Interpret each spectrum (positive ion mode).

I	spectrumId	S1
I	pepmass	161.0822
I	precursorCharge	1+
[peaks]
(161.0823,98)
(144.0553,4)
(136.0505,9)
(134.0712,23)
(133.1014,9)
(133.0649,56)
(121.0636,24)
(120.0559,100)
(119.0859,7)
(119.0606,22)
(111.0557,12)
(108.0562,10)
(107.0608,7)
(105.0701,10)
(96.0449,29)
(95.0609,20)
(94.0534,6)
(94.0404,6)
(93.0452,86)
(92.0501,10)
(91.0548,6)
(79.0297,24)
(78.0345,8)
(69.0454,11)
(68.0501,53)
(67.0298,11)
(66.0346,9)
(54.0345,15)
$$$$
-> The ion is C8H9N4+. Estimated probability 1.00. Eluted at 0.1 min.
Fragment ions: m/z 54.0345 C3H4N+; m/z 66.0346 C4H4N+ (C4H5N3 lost); m/z 67.0298 C3H3N2+ (C5H6N2 lost); m/z 68.0501 C4H6N+ (C4H3N3 lost); m/z 69.0454 C3H5N2+ (C5H4N2 lost); m/z 78.0345 C5H4N+ (C3H5N3 lost); m/z 79.0297 C4H3N2+ (C4H6N2 lost); m/z 92.0501 C6H6N+ (C2H3N3 lost); m/z 93.0452 C5H5N2+ (C3H4N2 lost); m/z 94.0404 C4H4N3+ (C4H5N lost); m/z 95.0609 C5H7N2+ (C3H2N2 lost); m/z 107.0608 C6H7N2+ (C2H2N2 lost); m/z 108.0562 C5H6N3+ (C3H3N lost); m/z 119.0606 C7H7N2+ (CH2N2 lost); m/z 120.0559 C6H6N3+ (C2H3N lost); m/z 121.0636 C6H7N3+•; m/z 144.0553 C8H6N3+ (NH3 lost); m/z 161.0823 C8H9N4+ (precursor)

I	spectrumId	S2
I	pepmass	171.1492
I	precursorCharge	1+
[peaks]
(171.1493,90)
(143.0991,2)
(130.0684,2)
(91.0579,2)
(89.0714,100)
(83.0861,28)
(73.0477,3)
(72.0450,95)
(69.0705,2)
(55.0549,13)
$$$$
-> Ion C9H19N2O+, likely [M+H]+ of C9H18N2O; structure open. Estimated probability 0.90. Eluted at 0.1 min.
Fragment ions: m/z 55.0549 C4H7+; m/z 72.0450 C3H6NO+ (C6H13N lost); m/z 83.0861 C6H11+ (C3H8N2O lost); m/z 89.0714 C3H9N2O+ (C6H10 lost); m/z 171.1493 C9H19N2O+ (precursor)
Candidates for C9H18N2O [M+H]+, with the chance of each: 3-Cyclohexyl-1,1-dimethylurea, CN(C)C(=O)NC1CCCCC1: 14%; something else: 86%

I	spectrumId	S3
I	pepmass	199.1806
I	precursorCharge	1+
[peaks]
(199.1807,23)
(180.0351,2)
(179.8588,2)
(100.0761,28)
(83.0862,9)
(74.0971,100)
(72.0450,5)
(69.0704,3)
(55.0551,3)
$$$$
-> Ion C11H23N2O+, likely [M+H]+ of C11H22N2O; structure open. Likely class: Organic carbonic acids and derivatives. Estimated probability 0.96. Eluted at 0.1 min.
Fragment ions: m/z 72.0450 C3H6NO+; m/z 74.0971 C4H12N+; m/z 83.0862 C6H11+; m/z 100.0761 C5H10NO+ (C6H13N lost); m/z 199.1807 C11H23N2O+ (precursor)
Candidates for C11H22N2O [M+H]+, with the chance of each: 3-cyclohexyl-1,1-diethylurea, CCN(CC)C(=O)NC1CCCCC1: 20%; something else: 80%

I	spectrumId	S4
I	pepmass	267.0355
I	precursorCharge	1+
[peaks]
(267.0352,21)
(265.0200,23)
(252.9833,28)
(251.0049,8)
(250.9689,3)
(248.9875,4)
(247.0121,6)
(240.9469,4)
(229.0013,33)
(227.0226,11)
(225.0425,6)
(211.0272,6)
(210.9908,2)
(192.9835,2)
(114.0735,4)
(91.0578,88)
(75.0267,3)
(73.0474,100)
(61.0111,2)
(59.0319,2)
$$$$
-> Unassigned. Eluted at 0.1 min.

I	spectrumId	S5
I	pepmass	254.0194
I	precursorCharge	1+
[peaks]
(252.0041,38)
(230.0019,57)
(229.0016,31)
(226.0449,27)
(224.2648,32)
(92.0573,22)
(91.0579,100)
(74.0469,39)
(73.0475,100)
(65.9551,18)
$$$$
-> Not annotated. Eluted at 0.1 min.

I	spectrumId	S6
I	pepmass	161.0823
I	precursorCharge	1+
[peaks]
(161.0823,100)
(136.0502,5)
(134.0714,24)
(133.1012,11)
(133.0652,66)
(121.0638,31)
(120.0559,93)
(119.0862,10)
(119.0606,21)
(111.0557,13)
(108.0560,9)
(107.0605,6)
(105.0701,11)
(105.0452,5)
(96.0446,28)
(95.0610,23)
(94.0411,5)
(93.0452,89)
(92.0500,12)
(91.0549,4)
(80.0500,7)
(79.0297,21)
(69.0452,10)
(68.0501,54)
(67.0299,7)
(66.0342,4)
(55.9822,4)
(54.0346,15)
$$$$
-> The ion is C8H9N4+. Estimated probability 1.00. Eluted at 0.2 min.
Fragment ions: m/z 54.0346 C3H4N+; m/z 66.0342 C4H4N+ (C4H5N3 lost); m/z 67.0299 C3H3N2+ (C5H6N2 lost); m/z 68.0501 C4H6N+ (C4H3N3 lost); m/z 69.0452 C3H5N2+ (C5H4N2 lost); m/z 79.0297 C4H3N2+ (C4H6N2 lost); m/z 80.0500 C5H6N+ (C3H3N3 lost); m/z 92.0500 C6H6N+ (C2H3N3 lost); m/z 93.0452 C5H5N2+ (C3H4N2 lost); m/z 94.0411 C4H4N3+ (C4H5N lost); m/z 95.0610 C5H7N2+ (C3H2N2 lost); m/z 105.0452 C6H5N2+ (C2H4N2 lost); m/z 107.0605 C6H7N2+ (C2H2N2 lost); m/z 108.0560 C5H6N3+ (C3H3N lost); m/z 119.0606 C7H7N2+ (CH2N2 lost); m/z 120.0559 C6H6N3+ (C2H3N lost); m/z 121.0638 C6H7N3+•; m/z 161.0823 C8H9N4+ (precursor)

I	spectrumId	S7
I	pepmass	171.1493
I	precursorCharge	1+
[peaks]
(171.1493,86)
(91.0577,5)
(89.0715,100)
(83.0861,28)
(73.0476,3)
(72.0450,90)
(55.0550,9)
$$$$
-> Ion C9H19N2O+, likely [M+H]+ of C9H18N2O; structure open. Estimated probability 0.90. Eluted at 0.2 min.
Fragment ions: m/z 55.0550 C4H7+; m/z 72.0450 C3H6NO+ (C6H13N lost); m/z 83.0861 C6H11+ (C3H8N2O lost); m/z 89.0715 C3H9N2O+ (C6H10 lost); m/z 171.1493 C9H19N2O+ (precursor)
Candidates for C9H18N2O [M+H]+, with the chance of each: 3-Cyclohexyl-1,1-dimethylurea, CN(C)C(=O)NC1CCCCC1: 14%; something else: 86%

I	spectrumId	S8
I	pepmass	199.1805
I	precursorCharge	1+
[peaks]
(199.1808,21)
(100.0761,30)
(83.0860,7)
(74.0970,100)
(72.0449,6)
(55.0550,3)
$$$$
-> Ion C11H23N2O+, likely [M+H]+ of C11H22N2O; structure open. Likely class: Organic carbonic acids and derivatives. Estimated probability 0.96. Eluted at 0.2 min.
Fragment ions: m/z 72.0449 C3H6NO+; m/z 74.0970 C4H12N+; m/z 83.0860 C6H11+; m/z 100.0761 C5H10NO+ (C6H13N lost); m/z 199.1808 C11H23N2O+ (precursor)
Candidates for C11H22N2O [M+H]+, with the chance of each: 3-cyclohexyl-1,1-diethylurea, CCN(CC)C(=O)NC1CCCCC1: 20%; something else: 80%

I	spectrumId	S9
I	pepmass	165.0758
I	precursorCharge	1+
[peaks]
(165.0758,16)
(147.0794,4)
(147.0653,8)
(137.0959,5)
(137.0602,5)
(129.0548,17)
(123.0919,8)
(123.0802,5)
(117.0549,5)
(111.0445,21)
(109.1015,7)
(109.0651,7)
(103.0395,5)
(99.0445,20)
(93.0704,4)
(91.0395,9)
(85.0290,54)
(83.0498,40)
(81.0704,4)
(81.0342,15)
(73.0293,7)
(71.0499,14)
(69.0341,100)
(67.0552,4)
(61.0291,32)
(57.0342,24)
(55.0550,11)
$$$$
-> The ion is C6H13O5+. Likely class: Organooxygen compounds. Estimated probability 1.00. Eluted at 0.2 min.
Fragment ions: m/z 55.0550 C4H7+; m/z 57.0342 C3H5O+; m/z 61.0291 C2H5O2+; m/z 67.0552 C5H7+ (CH6O5 lost); m/z 69.0341 C4H5O+ (C2H8O4 lost); m/z 71.0499 C4H7O+ (C2H6O4 lost); m/z 73.0293 C3H5O2+ (C3H8O3 lost); m/z 81.0342 C5H5O+ (CH8O4 lost); m/z 83.0498 C5H7O+ (CH6O4 lost); m/z 85.0290 C4H5O2+ (C2H8O3 lost); m/z 91.0395 C3H7O3+ (C3H6O2 lost); m/z 99.0445 C5H7O2+ (CH6O3 lost); m/z 103.0395 C4H7O3+ (C2H6O2 lost); m/z 111.0445 C6H7O2+ (3 H2O lost); m/z 117.0549 C5H9O3+ (CH4O2 lost); m/z 129.0548 C6H9O3+ (2 H2O lost); m/z 147.0653 C6H11O4+ (H2O lost); m/z 165.0758 C6H13O5+ (precursor)
Candidates, with the chance of each: Mannitol, OCC(O)C(O)C(O)C(O)CO as [M+H-H2O]+: 30%; 1,5-anhydro-glucitol, OCC1OCC(O)C(O)C1O as [M+H]+: 8%; 2-(hydroxymethyl)pentane-1,2,3,4,5-pentol, OCC(O)C(O)C(O)(CO)CO as [M+H-H2O]+: 4%; OCC(O)C(O)C(O)CC(O)O as [M+H-H2O]+ (in silico): 3%; something else: 55%

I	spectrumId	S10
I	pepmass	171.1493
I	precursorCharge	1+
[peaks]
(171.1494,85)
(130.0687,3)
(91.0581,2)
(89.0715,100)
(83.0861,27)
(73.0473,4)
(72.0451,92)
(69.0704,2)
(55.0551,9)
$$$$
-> Ion C9H19N2O+, likely [M+H]+ of C9H18N2O; structure open. Estimated probability 0.90. Eluted at 0.3 min.
Fragment ions: m/z 55.0551 C4H7+; m/z 72.0451 C3H6NO+ (C6H13N lost); m/z 83.0861 C6H11+ (C3H8N2O lost); m/z 89.0715 C3H9N2O+ (C6H10 lost); m/z 171.1494 C9H19N2O+ (precursor)
Candidates for C9H18N2O [M+H]+, with the chance of each: 3-Cyclohexyl-1,1-dimethylurea, CN(C)C(=O)NC1CCCCC1: 14%; something else: 86%

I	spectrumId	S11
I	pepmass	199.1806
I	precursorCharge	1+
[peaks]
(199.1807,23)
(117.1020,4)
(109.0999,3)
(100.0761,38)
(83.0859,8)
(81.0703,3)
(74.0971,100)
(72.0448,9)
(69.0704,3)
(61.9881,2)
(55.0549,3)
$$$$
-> Ion C11H23N2O+, likely [M+H]+ of C11H22N2O; structure open. Likely class: Organic carbonic acids and derivatives. Estimated probability 0.96. Eluted at 0.3 min.
Fragment ions: m/z 72.0448 C3H6NO+; m/z 74.0971 C4H12N+; m/z 83.0859 C6H11+; m/z 100.0761 C5H10NO+ (C6H13N lost); m/z 117.1020 C5H13N2O+ (C6H10 lost); m/z 199.1807 C11H23N2O+ (precursor)
Candidates for C11H22N2O [M+H]+, with the chance of each: 3-cyclohexyl-1,1-diethylurea, CCN(CC)C(=O)NC1CCCCC1: 20%; something else: 80%

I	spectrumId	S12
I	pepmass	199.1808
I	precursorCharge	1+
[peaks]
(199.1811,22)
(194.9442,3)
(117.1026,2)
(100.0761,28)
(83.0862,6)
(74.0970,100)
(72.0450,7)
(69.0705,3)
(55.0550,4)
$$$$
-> Ion C11H23N2O+, likely [M+H]+ of C11H22N2O; structure open. Likely class: Organic carbonic acids and derivatives. Estimated probability 0.96. Eluted at 0.5 min.
Fragment ions: m/z 72.0450 C3H6NO+; m/z 74.0970 C4H12N+; m/z 83.0862 C6H11+; m/z 100.0761 C5H10NO+ (C6H13N lost); m/z 199.1811 C11H23N2O+ (precursor)
Candidates for C11H22N2O [M+H]+, with the chance of each: 3-cyclohexyl-1,1-diethylurea, CCN(CC)C(=O)NC1CCCCC1: 20%; something else: 80%

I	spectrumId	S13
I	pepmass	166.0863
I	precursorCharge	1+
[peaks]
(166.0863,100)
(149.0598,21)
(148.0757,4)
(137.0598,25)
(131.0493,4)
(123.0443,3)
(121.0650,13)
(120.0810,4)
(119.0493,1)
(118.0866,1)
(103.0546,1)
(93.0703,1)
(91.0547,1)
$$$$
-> The ion is C9H12NO2+. Likely class: Tetrahydroisoquinolines. Estimated probability 1.00. Eluted at 0.6 min.
Fragment ions: m/z 103.0546 C8H7+ (CH5NO2 lost); m/z 120.0810 C8H10N+ (CH2O2 lost); m/z 121.0650 C8H9O+ (CH3NO lost); m/z 123.0443 C7H7O2+ (C2H5N lost); m/z 131.0493 C9H7O+ (H2O + NH3 lost); m/z 137.0598 C8H9O2+ (CH3N lost); m/z 148.0757 C9H10NO+ (H2O lost); m/z 149.0598 C9H9O2+ (NH3 lost); m/z 166.0863 C9H12NO2+ (precursor)

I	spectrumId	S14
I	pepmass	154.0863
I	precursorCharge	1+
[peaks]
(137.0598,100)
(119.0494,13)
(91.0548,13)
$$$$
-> The ion is C8H12NO2+. Estimated probability 1.00. Eluted at 0.6 min.
Fragment ions: m/z 91.0548 C7H7+ (CH5NO2 lost); m/z 119.0494 C8H7O+ (H2O + NH3 lost); m/z 137.0598 C8H9O2+ (NH3 lost)

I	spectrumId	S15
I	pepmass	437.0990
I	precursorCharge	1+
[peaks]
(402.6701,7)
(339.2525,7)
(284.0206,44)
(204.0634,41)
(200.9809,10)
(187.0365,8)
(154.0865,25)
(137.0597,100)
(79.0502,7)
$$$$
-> No confident match or formula. Eluted at 0.7 min.

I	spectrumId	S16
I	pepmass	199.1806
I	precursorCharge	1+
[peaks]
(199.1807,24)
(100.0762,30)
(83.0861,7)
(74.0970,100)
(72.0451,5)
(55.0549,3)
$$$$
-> Ion C11H23N2O+, likely [M+H]+ of C11H22N2O; structure open. Likely class: Organic carbonic acids and derivatives. Estimated probability 0.96. Eluted at 0.7 min.
Fragment ions: m/z 72.0451 C3H6NO+; m/z 74.0970 C4H12N+; m/z 83.0861 C6H11+; m/z 100.0762 C5H10NO+ (C6H13N lost); m/z 199.1807 C11H23N2O+ (precursor)
Candidates for C11H22N2O [M+H]+, with the chance of each: 3-cyclohexyl-1,1-diethylurea, CCN(CC)C(=O)NC1CCCCC1: 20%; something else: 80%

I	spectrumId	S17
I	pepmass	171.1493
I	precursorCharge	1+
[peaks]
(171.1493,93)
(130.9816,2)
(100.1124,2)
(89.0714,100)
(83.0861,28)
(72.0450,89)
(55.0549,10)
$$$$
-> Ion C9H19N2O+, likely [M+H]+ of C9H18N2O; structure open. Estimated probability 0.90. Eluted at 0.8 min.
Fragment ions: m/z 55.0549 C4H7+; m/z 72.0450 C3H6NO+ (C6H13N lost); m/z 83.0861 C6H11+ (C3H8N2O lost); m/z 89.0714 C3H9N2O+ (C6H10 lost); m/z 171.1493 C9H19N2O+ (precursor)
Candidates for C9H18N2O [M+H]+, with the chance of each: 3-Cyclohexyl-1,1-dimethylurea, CN(C)C(=O)NC1CCCCC1: 14%; something else: 86%

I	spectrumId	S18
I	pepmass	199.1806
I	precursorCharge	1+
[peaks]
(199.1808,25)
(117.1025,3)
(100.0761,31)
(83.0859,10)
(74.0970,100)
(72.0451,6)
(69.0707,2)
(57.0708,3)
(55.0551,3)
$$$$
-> Ion C11H23N2O+, likely [M+H]+ of C11H22N2O; structure open. Likely class: Organic carbonic acids and derivatives. Estimated probability 0.96. Eluted at 0.8 min.
Fragment ions: m/z 72.0451 C3H6NO+; m/z 74.0970 C4H12N+; m/z 83.0859 C6H11+; m/z 100.0761 C5H10NO+ (C6H13N lost); m/z 199.1808 C11H23N2O+ (precursor)
Candidates for C11H22N2O [M+H]+, with the chance of each: 3-cyclohexyl-1,1-diethylurea, CCN(CC)C(=O)NC1CCCCC1: 20%; something else: 80%

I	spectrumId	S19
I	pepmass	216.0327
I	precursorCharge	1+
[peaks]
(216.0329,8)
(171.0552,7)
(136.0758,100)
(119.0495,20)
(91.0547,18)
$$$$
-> The ion is C8H10NO4S+. Estimated probability 0.96. Eluted at 0.8 min.
Fragment ions: m/z 91.0547 C7H7+; m/z 119.0495 C8H7O+ (H3NO3S lost); m/z 136.0758 C8H10NO+ (SO3 lost); m/z 216.0329 C8H10NO4S+ (precursor)

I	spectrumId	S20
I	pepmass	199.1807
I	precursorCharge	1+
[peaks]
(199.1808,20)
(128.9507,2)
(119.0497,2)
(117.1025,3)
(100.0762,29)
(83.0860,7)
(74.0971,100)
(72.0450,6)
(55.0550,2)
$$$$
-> Ion C11H23N2O+, likely [M+H]+ of C11H22N2O; structure open. Likely class: Organic carbonic acids and derivatives. Estimated probability 0.95. Eluted at 0.9 min.
Fragment ions: m/z 72.0450 C3H6NO+; m/z 74.0971 C4H12N+; m/z 83.0860 C6H11+; m/z 100.0762 C5H10NO+ (C6H13N lost); m/z 199.1808 C11H23N2O+ (precursor)
Candidates for C11H22N2O [M+H]+, with the chance of each: 3-cyclohexyl-1,1-diethylurea, CCN(CC)C(=O)NC1CCCCC1: 20%; something else: 80%

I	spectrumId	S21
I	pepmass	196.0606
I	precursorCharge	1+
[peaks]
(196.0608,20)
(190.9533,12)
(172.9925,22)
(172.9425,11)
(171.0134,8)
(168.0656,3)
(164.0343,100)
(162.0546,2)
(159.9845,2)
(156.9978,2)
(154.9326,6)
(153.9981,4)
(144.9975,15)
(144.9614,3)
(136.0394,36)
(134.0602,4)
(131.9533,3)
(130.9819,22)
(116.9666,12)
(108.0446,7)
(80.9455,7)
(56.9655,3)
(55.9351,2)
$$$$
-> Ion C9H10NO4+, likely [M+H]+ of C9H9NO4; structure open. Estimated probability 0.90. Eluted at 0.9 min.
Fragment ions: m/z 108.0446 C6H6NO+ (C3H4O3 lost); m/z 136.0394 C7H6NO2+ (C2H4O2 lost); m/z 164.0343 C8H6NO3+ (CH4O lost); m/z 196.0608 C9H10NO4+ (precursor)

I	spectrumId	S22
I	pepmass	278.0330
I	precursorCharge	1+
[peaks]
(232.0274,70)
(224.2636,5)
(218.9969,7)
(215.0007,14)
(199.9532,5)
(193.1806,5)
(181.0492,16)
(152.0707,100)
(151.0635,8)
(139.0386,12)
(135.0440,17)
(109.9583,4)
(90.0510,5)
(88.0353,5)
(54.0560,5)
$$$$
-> Ion C9H12NO7S+, likely [M+H]+ of C9H11NO7S; structure open. Likely class: Carboxylic acids and derivatives. Estimated probability 0.98. Eluted at 0.9 min.
Fragment ions: m/z 135.0440 C8H7O2+; m/z 139.0386 C7H7O3+; m/z 152.0707 C8H10NO2+; m/z 181.0492 C9H9O4+ (H3NO3S lost); m/z 215.0007 C8H7O5S+ (CH5NO2 lost); m/z 218.9969 C7H7O6S+ (C2H5NO lost); m/z 232.0274 C8H10NO5S+ (CH2O2 lost)
Candidates for C9H11NO7S [M+H]+, with the chance of each: DOPA sulfate, NC(Cc1ccc(O)c(OS(=O)(=O)O)c1)C(=O)O: 18%; something else: 82%

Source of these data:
Sample origin: Ulva
Instrument: Q Exactive HF
Preparation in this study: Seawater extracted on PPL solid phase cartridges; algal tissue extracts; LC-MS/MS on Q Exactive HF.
Study design: Non-targeted LC-MS/MS of dissolved organic matter from kelp forest seawater (solid phase extracts) and of algal extracts from two sites. Water was sampled at benthos and mid-water positions along a series of numbered positions.
Material: algal tissue extract
Setting: kelp forest site 2
Dataset: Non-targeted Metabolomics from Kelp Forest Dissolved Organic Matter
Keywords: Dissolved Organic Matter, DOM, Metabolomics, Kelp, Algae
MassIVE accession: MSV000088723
